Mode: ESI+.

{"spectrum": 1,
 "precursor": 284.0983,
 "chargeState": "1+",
 "data": [[82.062, 5], [84.078, 5], [109.053, 9], [110.035, 19, "C4H4N3O+ (loss of C6H10N2O4)"], [110.072, 24], [115.085, 5], [120.080, 5], [122.068, 5], [129.102, 5], [134.975, 6], [135.030, 40, "C5H3N4O+ (loss of C5H11NO4)"], [136.032, 10], [152.056, 100, "C5H6N5O+ (loss of C5H8O4)"], [153.041, 23], [153.060, 12], [155.099, 5], [162.110, 5], [225.165, 6]]}
Assignment: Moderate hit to Guanosine, c1(N)nc2c(ncn2C2OC(CO)C(O)C2O)c(=O)[nH]1; C10H13N5O5 as [M+H]+. The formula is firmer than the structure. Retention 50 s.

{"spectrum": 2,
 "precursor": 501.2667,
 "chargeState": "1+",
 "data": [[129.099, 27], [146.062, 15], [157.132, 53, "C8H17N2O+"], [171.075, 15], [185.129, 44, "C9H17N2O2+"], [187.108, 18, "C8H15N2O3+"], [188.072, 22], [195.072, 17, "C4H11N4O5+"], [203.103, 100], [212.101, 32], [213.087, 17], [241.083, 42], [282.111, 21], [283.091, 45, "C12H15N2O6+"], [284.095, 17], [299.169, 17], [300.118, 22, "C12H18N3O6+"], [317.147, 20, "C12H21N4O6+ (loss of C9H16N2O2)"]]}
Assignment: Likely formula C21H36N6O8 ([M+H]+, ion C21H37N6O8+). (p = 0.92). Retention 150 s.
Ranked candidates for C21H36N6O8 [M+H]+: CC(C)CC(NC(=O)C(C)N)C(=O)NC(CC(N)=O)C(=O)N1CCCC1C(=O)NC(CO)C(=O)O (in silico) (7%) | CCC(C)C(NC(=O)C(C)N)C(=O)NC(CC(N)=O)C(=O)N1CCCC1C(=O)NC(CO)C(=O)O (in silico) (4%) | other (89%)

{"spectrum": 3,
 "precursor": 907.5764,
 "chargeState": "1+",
 "data": [[180.065, 5, "C9H10NO3+"], [313.273, 44], [314.273, 6], [328.035, 4], [393.239, 14], [433.230, 5], [436.281, 20], [437.281, 10], [454.292, 100], [455.295, 27], [456.301, 6], [492.228, 4], [498.260, 7], [500.257, 5, "C21H43NO10P+"]]}
Assignment: Ion formula C42H89N2O14P2+; adduct and structure open. (p = 1.00). Retention 404 s.

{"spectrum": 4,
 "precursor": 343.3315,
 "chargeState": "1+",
 "data": [[88.079, 6], [95.082, 5], [149.058, 5], [206.976, 6], [211.040, 5], [245.022, 5], [256.262, 5, "C16H34NO+ (loss of C4H9NO)"], [261.076, 6], [262.091, 7], [279.094, 7], [296.293, 100, "C19H38NO+ (loss of CH5NO)"], [297.095, 12], [297.297, 24], [308.299, 6], [325.325, 10], [326.306, 7, "C20H40NO2+ (loss of NH3)"], [335.153, 10], [343.331, 5, "C20H43N2O2+ precursor"]]}
Assignment: Ion formula C20H43N2O2+; adduct and structure open. (p = 0.96). Retention 392 s.

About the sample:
Source: Achromobacter xylosoxidans
Instrument: maXis
Preparation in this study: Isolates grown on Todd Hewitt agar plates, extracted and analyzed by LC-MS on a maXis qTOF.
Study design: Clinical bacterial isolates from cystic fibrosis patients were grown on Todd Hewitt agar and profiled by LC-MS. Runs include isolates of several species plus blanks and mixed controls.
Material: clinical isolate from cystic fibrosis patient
Medium: Todd Hewitt agar
Study: CF Strains Todd Hewitt Agar
Tags: Cystic fibrosis, bacterial isolates
